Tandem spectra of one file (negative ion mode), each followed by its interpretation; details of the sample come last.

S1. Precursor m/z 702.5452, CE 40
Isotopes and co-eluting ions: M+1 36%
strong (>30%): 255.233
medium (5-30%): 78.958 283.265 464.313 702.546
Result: The ion is C39H77NO7P-. Likely class: Glycerophospholipids. Estimated probability 0.99. Eluted at 800 s.
Fragment ions: m/z 702.546 precursor; m/z 464.313 C23H47NO6P-; m/z 283.265 C18H35O2-; m/z 255.233 C16H31O2-

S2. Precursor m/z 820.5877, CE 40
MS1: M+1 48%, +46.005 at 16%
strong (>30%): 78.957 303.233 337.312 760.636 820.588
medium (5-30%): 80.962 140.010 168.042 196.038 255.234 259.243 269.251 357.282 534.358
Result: Lipid: PE 20:4_22:1 (C47H84NO8P, [M-H]-). Double-bond positions are not determined. Eluted at 786 s.
Fragment ions: m/z 820.588 precursor; m/z 337.312 C22H41O2-; m/z 303.233 C20H31O2-; m/z 259.243 C19H31-; m/z 255.234 C16H31O2-; m/z 196.038 C5H11NO5P-; m/z 168.042 C4H11NO4P-

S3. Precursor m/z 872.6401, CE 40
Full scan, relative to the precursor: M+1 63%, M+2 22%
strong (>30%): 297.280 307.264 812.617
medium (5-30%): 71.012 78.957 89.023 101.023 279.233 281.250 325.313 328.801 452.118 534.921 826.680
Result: Head-group and chain ions give phosphatidylcholine: PC 19:0_20:2, C47H90NO8P, [M+HCOO]-. Eluted at 802 s.
Fragment ions: m/z 812.617 C46H87NO8P- loss of C2H4O2; m/z 307.264 C20H35O2-; m/z 297.280 C19H37O2-; m/z 279.233 C18H31O2-

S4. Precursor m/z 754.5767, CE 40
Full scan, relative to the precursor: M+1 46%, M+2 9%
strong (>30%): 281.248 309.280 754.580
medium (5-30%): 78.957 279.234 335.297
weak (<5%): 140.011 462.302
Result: C43H81NO7P-; most likely C43H82NO7P as [M-H]-. No structure assigned. Likely class: Glycerophospholipids. Estimated probability 0.96. Eluted at 806 s.
Fragment ions: m/z 754.580 precursor; m/z 309.280 C20H37O2-; m/z 281.248 C18H33O2-; m/z 140.011 C2H7NO4P-

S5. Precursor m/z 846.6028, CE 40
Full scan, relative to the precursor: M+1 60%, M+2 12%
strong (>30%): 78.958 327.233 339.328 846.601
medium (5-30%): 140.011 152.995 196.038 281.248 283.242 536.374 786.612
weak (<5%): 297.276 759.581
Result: Head-group and chain ions give phosphatidylethanolamine: PE 22:0_22:6, C49H86NO8P, [M-H]-. Eluted at 816 s.
Fragment ions: m/z 846.601 precursor; m/z 536.374 C34H50NO4-; m/z 327.233 C22H31O2-; m/z 283.242 C21H31-; m/z 281.248 C18H33O2-; m/z 196.038 C5H11NO5P-; m/z 152.995 C3H6O5P-; m/z 140.011 C2H7NO4P-

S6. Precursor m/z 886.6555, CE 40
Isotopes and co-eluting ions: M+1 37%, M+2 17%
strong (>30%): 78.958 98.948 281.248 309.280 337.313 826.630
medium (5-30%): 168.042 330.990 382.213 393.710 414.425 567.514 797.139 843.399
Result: phosphatidylcholine; PC 20:1_20:1; C48H92NO8P; [M+HCOO]-. Eluted at 813 s.
Fragment ions: m/z 826.630 C47H89NO8P- loss of C2H4O2; m/z 567.514 C39H67O2-; m/z 309.280 C20H37O2-; m/z 281.248 C18H33O2-; m/z 168.042 C4H11NO4P-

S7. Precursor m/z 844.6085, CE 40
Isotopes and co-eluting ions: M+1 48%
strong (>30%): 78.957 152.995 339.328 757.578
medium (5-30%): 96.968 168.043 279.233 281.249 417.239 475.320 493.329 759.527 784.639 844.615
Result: Head-group and chain ions give phosphatidylserine: PS 18:1_22:0, C46H88NO10P, [M-H]-. Eluted at 816 s.
Fragment ions: m/z 844.615 precursor; m/z 493.329 C25H50O7P-; m/z 475.320 C25H48O6P-; m/z 281.249 C18H33O2-; m/z 279.233 C18H31O2-; m/z 168.043 C4H11NO4P-; m/z 152.995 C3H6O5P-

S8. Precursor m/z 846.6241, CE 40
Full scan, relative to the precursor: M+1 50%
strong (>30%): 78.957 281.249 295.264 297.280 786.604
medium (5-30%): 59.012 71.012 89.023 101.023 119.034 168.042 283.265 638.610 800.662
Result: phosphatidylcholine; PC 37:1; C45H88NO8P; [M+HCOO]-. Eluted at 804 s.
Fragment ions: m/z 638.610 C40H80NO4-; m/z 297.280 C19H37O2-; m/z 295.264 C19H35O2-; m/z 283.265 C18H35O2-; m/z 281.249 C18H33O2-; m/z 168.042 C4H11NO4P-; m/z 119.034 C4H7O4-

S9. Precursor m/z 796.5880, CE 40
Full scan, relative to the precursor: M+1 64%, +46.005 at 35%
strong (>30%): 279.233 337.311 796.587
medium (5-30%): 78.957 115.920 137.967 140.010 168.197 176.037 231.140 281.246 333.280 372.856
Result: Fragments are those of a phosphatidylethanolamine. Mass fits PE 18:2_22:1, C45H84NO8P, as [M-H]-. Eluted at 796 s.
Fragment ions: m/z 796.587 precursor; m/z 337.311 C22H41O2-; m/z 333.280 C22H37O2-; m/z 279.233 C18H31O2-

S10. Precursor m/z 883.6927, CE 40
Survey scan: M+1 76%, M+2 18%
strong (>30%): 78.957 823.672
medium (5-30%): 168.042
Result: Level 3: SM 44:3;O2 | C49H95N2O6P | [M+HCOO]-. Eluted at 813 s.
Fragment ions: m/z 168.042 C4H11NO4P-

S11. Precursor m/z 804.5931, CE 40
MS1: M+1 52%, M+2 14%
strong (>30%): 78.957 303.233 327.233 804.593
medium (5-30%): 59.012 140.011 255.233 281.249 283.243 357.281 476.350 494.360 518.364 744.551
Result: C47H83NO7P-; most likely C47H84NO7P as [M-H]-. No structure assigned. Likely class: Glycerophospholipids. Estimated probability 0.94. Eluted at 805 s.
Fragment ions: m/z 804.593 precursor; m/z 494.360 C25H53NO6P-; m/z 476.350 C25H51NO5P-; m/z 357.281 C24H37O2-; m/z 327.233 C22H31O2-; m/z 303.233 C20H31O2-; m/z 283.243 C21H31-; m/z 281.249 C18H33O2-; m/z 255.233 C16H31O2-; m/z 140.011 C2H7NO4P-

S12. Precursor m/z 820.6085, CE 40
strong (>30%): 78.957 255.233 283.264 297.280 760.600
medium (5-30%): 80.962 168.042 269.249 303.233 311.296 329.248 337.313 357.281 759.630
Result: C44H87NO10P-; most likely C43H86NO8P as [M+HCOO]-. No structure assigned. Estimated probability 0.97. Eluted at 790 s.
Fragment ions: m/z 329.248 C22H33O2-; m/z 311.296 C20H39O2-; m/z 303.233 C20H31O2-; m/z 297.280 C19H37O2-; m/z 283.264 C18H35O2-; m/z 269.249 C17H33O2-; m/z 255.233 C16H31O2-; m/z 168.042 C8H8O4-•

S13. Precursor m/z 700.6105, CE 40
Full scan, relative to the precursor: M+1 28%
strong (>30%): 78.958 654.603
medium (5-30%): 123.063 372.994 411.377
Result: The ion is C41H82NO7-. Likely class: Sphingolipids. Estimated probability 0.93. Eluted at 812 s.
Fragment ions: m/z 654.603 C40H80NO5- loss of CH2O2

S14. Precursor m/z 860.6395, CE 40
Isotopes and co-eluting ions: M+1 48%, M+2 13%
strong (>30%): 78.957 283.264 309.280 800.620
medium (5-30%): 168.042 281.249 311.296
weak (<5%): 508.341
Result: Level 3: PC 38:1 | C46H90NO8P | [M+HCOO]-. Eluted at 815 s.
Fragment ions: m/z 508.341 C25H51NO7P-; m/z 311.296 C20H39O2-; m/z 309.280 C20H37O2-; m/z 283.264 C18H35O2-; m/z 281.249 C18H33O2-

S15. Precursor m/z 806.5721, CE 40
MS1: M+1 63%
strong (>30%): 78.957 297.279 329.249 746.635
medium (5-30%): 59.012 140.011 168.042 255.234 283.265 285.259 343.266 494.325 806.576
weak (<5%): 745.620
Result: Fragments are those of a phosphatidylethanolamine. Mass fits PE 19:0_22:5, C46H82NO8P, as [M-H]-. Eluted at 778 s.
Fragment ions: m/z 806.576 precursor; m/z 494.325 C24H49NO7P-; m/z 329.249 C22H33O2-; m/z 297.279 C19H37O2-; m/z 285.259 C21H33-; m/z 283.265 C18H35O2-; m/z 255.234 C16H31O2-; m/z 168.042 C4H11NO4P-; m/z 140.011 C2H7NO4P-

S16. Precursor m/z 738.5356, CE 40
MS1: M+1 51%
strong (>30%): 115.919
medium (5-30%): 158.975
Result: Unknown. Eluted at 797 s.

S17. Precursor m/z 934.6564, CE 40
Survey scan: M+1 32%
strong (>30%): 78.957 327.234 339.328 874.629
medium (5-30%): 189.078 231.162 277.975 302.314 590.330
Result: phosphatidylcholine; PC 22:0_22:6; C52H92NO8P; [M+HCOO]-. Eluted at 809 s.
Fragment ions: m/z 231.162 C15H21NO-•; m/z 189.078 C8H13O5-

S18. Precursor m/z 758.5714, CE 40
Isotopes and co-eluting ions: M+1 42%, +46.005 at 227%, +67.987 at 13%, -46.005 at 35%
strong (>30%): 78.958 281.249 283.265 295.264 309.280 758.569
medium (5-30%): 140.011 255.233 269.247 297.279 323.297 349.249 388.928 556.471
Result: Lipid: PE 37:1 (C42H82NO8P, [M-H]-). Eluted at 801 s.
Fragment ions: m/z 758.569 precursor; m/z 309.280 C20H37O2-; m/z 297.279 C19H37O2-; m/z 295.264 C19H35O2-; m/z 283.265 C18H35O2-; m/z 281.249 C18H33O2-; m/z 255.233 C16H31O2-

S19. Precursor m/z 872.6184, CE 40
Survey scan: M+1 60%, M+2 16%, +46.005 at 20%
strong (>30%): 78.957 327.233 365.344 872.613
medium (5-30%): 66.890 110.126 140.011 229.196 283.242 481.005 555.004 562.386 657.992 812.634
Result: Fragments are those of a phosphatidylethanolamine. Mass fits PE 22:6_24:1, C51H88NO8P, as [M-H]-. Chain lengths come from the fragments; sn-positions and double-bond positions are open. Eluted at 814 s.
Fragment ions: m/z 872.613 precursor; m/z 562.386 C29H57NO7P-; m/z 327.233 C22H31O2-; m/z 283.242 C21H31-; m/z 229.196 C17H25-; m/z 140.011 C2H7NO4P-

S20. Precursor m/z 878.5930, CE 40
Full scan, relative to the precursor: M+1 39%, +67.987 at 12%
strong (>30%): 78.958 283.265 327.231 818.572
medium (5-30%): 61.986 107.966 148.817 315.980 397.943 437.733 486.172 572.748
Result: Lipid: PC 18:0_22:6 (C48H84NO8P, [M+HCOO]-). Chain lengths come from the fragments; sn-positions and double-bond positions are open. Eluted at 787 s.
Fragment ions: m/z 818.572 C47H81NO8P- loss of C2H4O2; m/z 327.231 C15H36O5P-

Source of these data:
Organism: Mus musculus
Instrument: Thermo Q Exactive Plus Orbitrap
Study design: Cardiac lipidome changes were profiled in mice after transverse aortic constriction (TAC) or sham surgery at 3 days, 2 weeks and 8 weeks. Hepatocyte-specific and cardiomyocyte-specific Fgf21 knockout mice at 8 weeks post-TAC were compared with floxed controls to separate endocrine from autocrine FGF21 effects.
Method: negative ion mode, reversed phase C18
Material: heart
Genotype: Fgf21 floxed control (wild type)
Time: 2 weeks post-surgery
Treatment: transverse aortic constriction
Dataset: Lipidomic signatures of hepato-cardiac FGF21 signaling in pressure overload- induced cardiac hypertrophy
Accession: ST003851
